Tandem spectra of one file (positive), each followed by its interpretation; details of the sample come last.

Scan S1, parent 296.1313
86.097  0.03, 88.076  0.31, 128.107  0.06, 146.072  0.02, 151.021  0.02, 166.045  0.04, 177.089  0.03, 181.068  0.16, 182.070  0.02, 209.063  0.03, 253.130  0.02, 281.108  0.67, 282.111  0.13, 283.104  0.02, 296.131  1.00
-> Ion C15H22NO3S+, likely [M+H]+ of C15H21NO3S; structure open. tR 1.2 min.
Candidates for C15H21NO3S [M+H]+, with the chance of each: CS(=O)c1ccc(C(=O)C(C)(C)N2CCOCC2)cc1 (in silico), p=0.22; other, p=0.78
Peak formulas, by exact mass: m/z 88.076 C4H10NO+; m/z 128.107 C7H14NO+; m/z 181.068 C10H13OS+; m/z 281.108 C14H19NO3S+•; m/z 296.131 C15H22NO3S+ precursor

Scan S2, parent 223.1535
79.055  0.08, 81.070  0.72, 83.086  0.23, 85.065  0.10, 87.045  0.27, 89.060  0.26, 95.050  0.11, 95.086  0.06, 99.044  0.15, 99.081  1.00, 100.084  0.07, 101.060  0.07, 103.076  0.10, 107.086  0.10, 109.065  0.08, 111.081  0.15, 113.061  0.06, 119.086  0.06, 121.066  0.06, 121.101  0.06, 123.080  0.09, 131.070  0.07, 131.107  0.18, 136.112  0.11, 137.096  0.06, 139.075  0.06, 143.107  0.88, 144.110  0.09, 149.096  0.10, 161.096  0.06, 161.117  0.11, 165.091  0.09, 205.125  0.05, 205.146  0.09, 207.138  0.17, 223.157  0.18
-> Ion C10H23O5+, likely [M+H]+ of C10H22O5; structure open. tR 1.7 min.
Peak formulas, by exact mass: m/z 79.055 C6H7+; m/z 81.070 C6H9+; m/z 83.086 C6H11+; m/z 85.065 C5H9O+; m/z 87.045 C4H7O2+; m/z 89.060 C4H9O2+; m/z 95.050 C6H7O+; m/z 95.086 C7H11+; m/z 99.044 C5H7O2+; m/z 99.081 C6H11O+; m/z 101.060 C5H9O2+; m/z 103.076 C5H11O2+; m/z 107.086 C8H11+; m/z 109.065 C7H9O+; m/z 111.081 C7H11O+; m/z 119.086 C9H11+; m/z 121.101 C9H13+; m/z 123.080 C8H11O+; m/z 131.107 C7H15O2+ (C3H8O3 lost); m/z 137.096 C9H13O+ (CH10O4 lost); m/z 139.075 C8H11O2+ (C2H12O3 lost); m/z 143.107 C8H15O2+ (C2H8O3 lost); m/z 161.117 C8H17O3+ (C2H6O2 lost); m/z 223.157 C10H23O5+ precursor

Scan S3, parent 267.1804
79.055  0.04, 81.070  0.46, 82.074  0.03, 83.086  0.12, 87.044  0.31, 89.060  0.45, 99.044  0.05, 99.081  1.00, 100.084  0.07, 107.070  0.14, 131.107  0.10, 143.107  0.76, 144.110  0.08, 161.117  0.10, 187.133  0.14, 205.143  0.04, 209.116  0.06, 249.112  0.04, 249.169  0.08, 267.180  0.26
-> Ion formula C12H27O6+; adduct and structure open. tR 2.1 min.
Peak formulas, by exact mass: m/z 81.070 C6H9+; m/z 83.086 C6H11+; m/z 87.044 C4H7O2+; m/z 89.060 C4H9O2+; m/z 99.044 C5H7O2+; m/z 99.081 C6H11O+; m/z 107.070 C4H11O3+; m/z 131.107 C7H15O2+; m/z 143.107 C8H15O2+; m/z 161.117 C8H17O3+; m/z 187.133 C10H19O3+ (C2H8O3 lost); m/z 205.143 C10H21O4+ (C2H6O2 lost); m/z 249.169 C12H25O5+ (H2O lost); m/z 267.180 C12H27O6+ precursor

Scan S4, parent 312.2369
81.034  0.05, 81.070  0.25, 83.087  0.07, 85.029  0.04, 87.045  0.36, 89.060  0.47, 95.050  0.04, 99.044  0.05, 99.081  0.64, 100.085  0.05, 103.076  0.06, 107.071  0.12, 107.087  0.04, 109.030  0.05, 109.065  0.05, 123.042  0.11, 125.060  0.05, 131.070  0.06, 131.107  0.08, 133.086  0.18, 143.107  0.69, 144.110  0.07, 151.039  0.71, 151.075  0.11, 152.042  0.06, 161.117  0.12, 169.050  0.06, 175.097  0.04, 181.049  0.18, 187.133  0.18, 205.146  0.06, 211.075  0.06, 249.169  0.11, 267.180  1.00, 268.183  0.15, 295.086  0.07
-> Ion C14H34NO6+, likely [M+NH4]+ of C14H30O6; structure open. Class: Organooxygen compounds. tR 2.1 min.
Peak formulas, by exact mass: m/z 81.034 C5H5O+; m/z 81.070 C6H9+; m/z 85.029 C4H5O2+; m/z 87.045 C4H7O2+; m/z 89.060 C4H9O2+; m/z 99.044 C5H7O2+; m/z 99.081 C6H11O+; m/z 103.076 C5H11O2+; m/z 107.071 C4H11O3+; m/z 109.065 C7H9O+; m/z 125.060 C7H9O2+; m/z 131.070 C6H11O3+; m/z 131.107 C7H15O2+; m/z 143.107 C8H15O2+; m/z 151.075 C9H11O2+; m/z 161.117 C8H17O3+; m/z 249.169 C12H25O5+ (C2H9NO lost); m/z 267.180 C12H27O6+ (C2H7N lost)

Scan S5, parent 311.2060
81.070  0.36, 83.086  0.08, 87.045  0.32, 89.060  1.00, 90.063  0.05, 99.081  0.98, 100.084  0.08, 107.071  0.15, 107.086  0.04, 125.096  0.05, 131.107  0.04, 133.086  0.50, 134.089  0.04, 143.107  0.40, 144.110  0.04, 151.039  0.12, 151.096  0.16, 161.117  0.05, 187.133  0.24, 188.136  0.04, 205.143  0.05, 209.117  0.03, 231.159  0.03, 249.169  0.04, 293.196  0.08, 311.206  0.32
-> Ion C14H31O7+, likely [M+H]+ of C14H30O7; structure open. tR 2.3 min.
Peak formulas, by exact mass: m/z 81.070 C6H9+; m/z 83.086 C6H11+; m/z 87.045 C4H7O2+; m/z 89.060 C4H9O2+; m/z 99.081 C6H11O+; m/z 107.071 C4H11O3+; m/z 125.096 C8H13O+; m/z 143.107 C8H15O2+; m/z 151.096 C6H15O4+; m/z 161.117 C8H17O3+; m/z 205.143 C10H21O4+; m/z 293.196 C14H29O6+ (H2O lost); m/z 311.206 C14H31O7+ precursor

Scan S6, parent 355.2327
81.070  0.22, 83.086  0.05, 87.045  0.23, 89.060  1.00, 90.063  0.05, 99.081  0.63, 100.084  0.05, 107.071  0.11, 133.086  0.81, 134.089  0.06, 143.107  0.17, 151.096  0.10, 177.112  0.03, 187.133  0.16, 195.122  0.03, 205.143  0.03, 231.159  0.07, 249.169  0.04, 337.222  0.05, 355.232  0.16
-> Ion C16H35O8+, likely [M+H]+ of C16H34O8; structure open. tR 2.4 min.
Candidates for C16H34O8 [M+H]+, with the chance of each: CCC(CO)(COCCOCCO)COCCOCCOCCO (in silico), p=0.15; other, p=0.85
Peak formulas, by exact mass: m/z 81.070 C6H9+; m/z 83.086 C6H11+; m/z 87.045 C4H7O2+; m/z 89.060 C4H9O2+; m/z 99.081 C6H11O+; m/z 107.071 C4H11O3+; m/z 143.107 C8H15O2+; m/z 151.096 C6H15O4+; m/z 187.133 C10H19O3+; m/z 249.169 C12H25O5+; m/z 337.222 C16H33O7+ (H2O lost); m/z 355.232 C16H35O8+ precursor

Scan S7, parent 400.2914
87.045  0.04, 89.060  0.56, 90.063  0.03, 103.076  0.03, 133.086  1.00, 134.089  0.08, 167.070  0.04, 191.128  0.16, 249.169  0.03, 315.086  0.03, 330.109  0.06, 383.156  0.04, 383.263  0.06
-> Ion C18H42NO8+, likely [M+NH4]+ of C18H38O8; structure open. tR 2.8 min.
Candidates for C18H38O8 [M+NH4]+, with the chance of each: CC(O)COC(C)COC(C)COC(C)COCCOCCOCCO (in silico), p=0.07; CC(CO)OCC(C)OCC(C)OCC(C)OCCOCCOCCO (in silico), p=0.06; other, p=0.87
Peak formulas, by exact mass: m/z 89.060 C4H9O2+; m/z 191.128 C9H19O4+; m/z 383.263 C18H39O8+ (NH3 lost)

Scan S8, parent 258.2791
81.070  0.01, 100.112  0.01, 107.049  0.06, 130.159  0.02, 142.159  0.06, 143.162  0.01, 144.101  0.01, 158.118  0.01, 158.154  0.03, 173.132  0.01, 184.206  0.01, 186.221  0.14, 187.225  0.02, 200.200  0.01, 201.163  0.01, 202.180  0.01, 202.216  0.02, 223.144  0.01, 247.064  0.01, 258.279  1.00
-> Ion formula C16H36NO+; adduct and structure open. tR 2.9 min.
Peak formulas, by exact mass: m/z 100.112 C6H14N+; m/z 130.159 C8H20N+; m/z 142.159 C9H20N+; m/z 158.154 C9H20NO+; m/z 184.206 C12H26N+ (C4H10O lost); m/z 186.221 C12H28N+ (C4H8O lost); m/z 200.200 C12H26NO+ (C4H10 lost); m/z 202.216 C12H28NO+ (C4H8 lost); m/z 258.279 C16H36NO+ precursor

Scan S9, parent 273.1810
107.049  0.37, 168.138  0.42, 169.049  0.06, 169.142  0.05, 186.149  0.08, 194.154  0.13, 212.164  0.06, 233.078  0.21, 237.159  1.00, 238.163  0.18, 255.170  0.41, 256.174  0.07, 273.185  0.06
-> Best ion formula, uncertain: C13H25N2O4+. tR 3.0 min.
Peak formulas, by exact mass: m/z 107.049 C7H7O+; m/z 168.138 C10H18NO+; m/z 186.149 C10H20NO2+ (C3H5NO2 lost); m/z 194.154 C12H20NO+ (CH5NO3 lost); m/z 212.164 C12H22NO2+ (CH3NO2 lost); m/z 237.159 C13H21N2O2+ (2 H2O lost); m/z 255.170 C13H23N2O3+ (H2O lost)

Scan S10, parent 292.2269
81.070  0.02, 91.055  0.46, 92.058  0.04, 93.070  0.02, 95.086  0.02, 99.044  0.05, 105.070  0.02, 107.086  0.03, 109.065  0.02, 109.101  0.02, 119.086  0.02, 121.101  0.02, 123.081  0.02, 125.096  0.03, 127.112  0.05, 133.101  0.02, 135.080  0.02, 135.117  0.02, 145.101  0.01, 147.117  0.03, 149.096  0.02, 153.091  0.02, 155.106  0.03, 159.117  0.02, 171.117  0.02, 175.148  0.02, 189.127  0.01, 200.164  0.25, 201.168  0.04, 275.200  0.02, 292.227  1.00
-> Ion formula C18H30NO2+; adduct and structure open. tR 3.0 min.
Peak formulas, by exact mass: m/z 91.055 C7H7+; m/z 93.070 C7H9+; m/z 95.086 C7H11+; m/z 99.044 C5H7O2+; m/z 107.086 C8H11+; m/z 109.065 C7H9O+; m/z 109.101 C8H13+; m/z 119.086 C9H11+; m/z 123.081 C8H11O+; m/z 125.096 C8H13O+; m/z 127.112 C8H15O+; m/z 135.117 C10H15+; m/z 147.117 C11H15+; m/z 149.096 C10H13O+; m/z 153.091 C9H13O2+; m/z 155.106 C9H15O2+; m/z 200.164 C11H22NO2+ (C7H8 lost); m/z 275.200 C18H27O2+ (NH3 lost); m/z 292.227 C18H30NO2+ precursor

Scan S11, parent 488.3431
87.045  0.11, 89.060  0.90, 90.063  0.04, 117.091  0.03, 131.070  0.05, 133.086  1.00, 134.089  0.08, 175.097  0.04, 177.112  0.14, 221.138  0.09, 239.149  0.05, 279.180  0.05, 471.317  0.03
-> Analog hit: undecaethylene glycol | OCCOCCOCCOCCOCCOCCOCCOCCOCCOCCOCCO | [M+NH4]+ | delta -31.9898 | -O2. 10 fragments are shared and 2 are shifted. That gives C22H46O10 ([M+NH4]+). Suggests two oxygens fewer. The scaffold is a hypothesis. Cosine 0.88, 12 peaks. tR 3.0 min.
Peak formulas, by exact mass: m/z 87.045 C4H7O2+; m/z 89.060 C4H9O2+; m/z 131.070 C6H11O3+; m/z 175.097 C8H15O4+; m/z 177.112 C8H17O4+; m/z 221.138 C10H21O5+; m/z 239.149 C10H23O6+; m/z 471.317 C22H47O10+ (NH3 lost)

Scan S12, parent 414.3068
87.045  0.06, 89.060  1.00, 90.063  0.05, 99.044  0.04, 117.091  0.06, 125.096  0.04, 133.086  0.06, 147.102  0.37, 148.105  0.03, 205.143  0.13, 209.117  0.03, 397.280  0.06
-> Ion C19H44NO8+, likely [M+NH4]+ of C19H40O8; structure open. tR 3.1 min.
Peak formulas, by exact mass: m/z 87.045 C4H7O2+; m/z 89.060 C4H9O2+; m/z 99.044 C5H7O2+; m/z 117.091 C6H13O2+; m/z 147.102 C7H15O3+; m/z 205.143 C10H21O4+; m/z 397.280 C19H41O8+ (NH3 lost)

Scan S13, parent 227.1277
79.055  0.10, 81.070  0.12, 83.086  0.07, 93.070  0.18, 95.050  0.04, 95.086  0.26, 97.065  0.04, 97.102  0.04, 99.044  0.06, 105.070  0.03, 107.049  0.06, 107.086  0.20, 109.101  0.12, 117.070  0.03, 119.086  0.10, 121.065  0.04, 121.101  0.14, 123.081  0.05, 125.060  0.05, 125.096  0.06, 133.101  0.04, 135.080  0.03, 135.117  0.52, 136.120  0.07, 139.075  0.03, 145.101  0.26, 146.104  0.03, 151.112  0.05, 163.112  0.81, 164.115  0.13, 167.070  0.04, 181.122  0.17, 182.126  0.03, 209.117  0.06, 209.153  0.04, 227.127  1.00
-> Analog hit: 4-(4-Methyl-pent-3-enyl)-cyclohex-4-ene-1,2-dicarboxylic acid | CC(C)=CCCC1=CCC(C(=O)O)C(C(=O)O)C1 | [M+H]+ | delta -26.0157 | -C2H2. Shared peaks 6, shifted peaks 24. That gives C12H18O4 ([M+H]+). The formula is firmer than the structure. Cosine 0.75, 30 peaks. tR 3.4 min.
Peak formulas, by exact mass: m/z 79.055 C6H7+; m/z 81.070 C6H9+; m/z 93.070 C7H9+; m/z 95.086 C7H11+; m/z 97.065 C6H9O+; m/z 99.044 C5H7O2+; m/z 105.070 C8H9+; m/z 107.049 C7H7O+; m/z 107.086 C8H11+; m/z 117.070 C9H9+; m/z 119.086 C9H11+; m/z 121.065 C8H9O+; m/z 121.101 C9H13+; m/z 123.081 C8H11O+; m/z 125.060 C7H9O2+; m/z 135.080 C9H11O+ (C3H8O3 lost); m/z 135.117 C10H15+ (C2H4O4 lost); m/z 139.075 C8H11O2+ (C4H8O2 lost); m/z 145.101 C11H13+ (CH6O4 lost); m/z 163.112 C11H15O+ (CH2O2 + H2O lost); m/z 181.122 C11H17O2+ (CH2O2 lost); m/z 209.117 C12H17O3+ (H2O lost); m/z 227.127 C12H19O4+ precursor

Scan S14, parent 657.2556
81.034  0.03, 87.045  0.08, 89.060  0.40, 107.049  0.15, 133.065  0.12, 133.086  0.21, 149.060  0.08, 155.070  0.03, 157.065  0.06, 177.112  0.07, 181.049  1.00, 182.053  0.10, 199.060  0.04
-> Ion formula C34H41O13+; adduct and structure open. Class: Tannins. tR 3.4 min.
Peak formulas, by exact mass: m/z 87.045 C4H7O2+; m/z 89.060 C4H9O2+; m/z 107.049 C7H7O+; m/z 133.065 C9H9O+; m/z 149.060 C9H9O2+; m/z 157.065 C11H9O+; m/z 177.112 C8H17O4+; m/z 181.049 C9H9O4+; m/z 199.060 C9H11O5+

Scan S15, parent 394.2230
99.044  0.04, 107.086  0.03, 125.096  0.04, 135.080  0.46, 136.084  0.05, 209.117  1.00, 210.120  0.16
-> Level 3: C21H28O6 | [M+NH4]+ | Bisphenol A bis(2,3-dihydroxypropyl) ether or isomer | CC(C)(c1ccc(OCC(O)CO)cc1)c1ccc(OCC(O)CO)cc1. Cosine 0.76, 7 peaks. tR 3.5 min.
Peak formulas, by exact mass: m/z 135.080 C9H11O+; m/z 209.117 C12H17O3+

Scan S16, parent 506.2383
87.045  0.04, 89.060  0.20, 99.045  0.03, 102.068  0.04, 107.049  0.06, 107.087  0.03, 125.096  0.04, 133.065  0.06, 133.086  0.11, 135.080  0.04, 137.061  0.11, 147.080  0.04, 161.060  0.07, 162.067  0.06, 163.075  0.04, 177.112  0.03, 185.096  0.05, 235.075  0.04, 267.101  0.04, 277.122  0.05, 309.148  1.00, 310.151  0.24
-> Ion C26H36NO9+, likely [M+NH4]+ of C26H32O9; structure open. tR 3.6 min.
Peak formulas, by exact mass: m/z 87.045 C4H7O2+; m/z 89.060 C4H9O2+; m/z 107.049 C7H7O+; m/z 133.065 C9H9O+; m/z 161.060 C10H9O2+; m/z 185.096 C13H13O+; m/z 235.075 C16H11O2+; m/z 277.122 C19H17O2+; m/z 309.148 C20H21O3+

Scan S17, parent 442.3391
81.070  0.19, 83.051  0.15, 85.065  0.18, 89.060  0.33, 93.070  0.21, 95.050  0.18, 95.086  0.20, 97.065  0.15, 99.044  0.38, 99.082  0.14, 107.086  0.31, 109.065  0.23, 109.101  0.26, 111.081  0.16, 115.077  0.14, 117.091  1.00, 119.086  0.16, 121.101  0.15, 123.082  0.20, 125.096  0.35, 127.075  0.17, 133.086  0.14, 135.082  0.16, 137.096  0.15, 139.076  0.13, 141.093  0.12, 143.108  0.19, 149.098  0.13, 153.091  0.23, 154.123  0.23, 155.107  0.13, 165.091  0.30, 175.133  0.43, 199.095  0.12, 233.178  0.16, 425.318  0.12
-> Ion formula C21H48NO8+; adduct and structure open. tR 3.7 min.
Peak formulas, by exact mass: m/z 81.070 C6H9+; m/z 85.065 C5H9O+; m/z 89.060 C4H9O2+; m/z 93.070 C7H9+; m/z 95.050 C6H7O+; m/z 95.086 C7H11+; m/z 97.065 C6H9O+; m/z 99.044 C5H7O2+; m/z 107.086 C8H11+; m/z 109.065 C7H9O+; m/z 109.101 C8H13+; m/z 111.081 C7H11O+; m/z 117.091 C6H13O2+; m/z 119.086 C9H11+; m/z 121.101 C9H13+; m/z 125.096 C8H13O+; m/z 127.075 C7H11O2+; m/z 137.096 C9H13O+; m/z 139.076 C8H11O2+; m/z 153.091 C9H13O2+; m/z 154.123 C9H16NO+; m/z 155.107 C9H15O2+; m/z 165.091 C10H13O2+; m/z 175.133 C9H19O3+; m/z 233.178 C15H23NO+•

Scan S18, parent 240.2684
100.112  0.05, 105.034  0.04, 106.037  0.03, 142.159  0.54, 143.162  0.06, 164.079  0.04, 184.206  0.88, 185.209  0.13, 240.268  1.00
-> Ion C16H34N+, likely [M]+ of C16H34N; structure open. tR 3.9 min.
Candidates for C16H34N [M]+, with the chance of each: [(E)-but-2-enyl]-tributylazanium, CC=CC[N+](CCCC)(CCCC)CCCC, p=0.28; tributyl(2-methylprop-2-enyl)azanium, C=C(C)C[N+](CCCC)(CCCC)CCCC, p=0.16; other, p=0.56
Peak formulas, by exact mass: m/z 100.112 C6H14N+; m/z 142.159 C9H20N+ (C7H14 lost); m/z 184.206 C12H26N+ (C4H8 lost); m/z 240.268 C16H34N+ precursor

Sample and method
Listed for the study as a whole: Homo sapiens, environmental samples
Acquired on: Orbitrap (Q-Exactive)
Preparation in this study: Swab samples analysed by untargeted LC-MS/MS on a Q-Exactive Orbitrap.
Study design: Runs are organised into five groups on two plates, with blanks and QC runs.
Material: swab
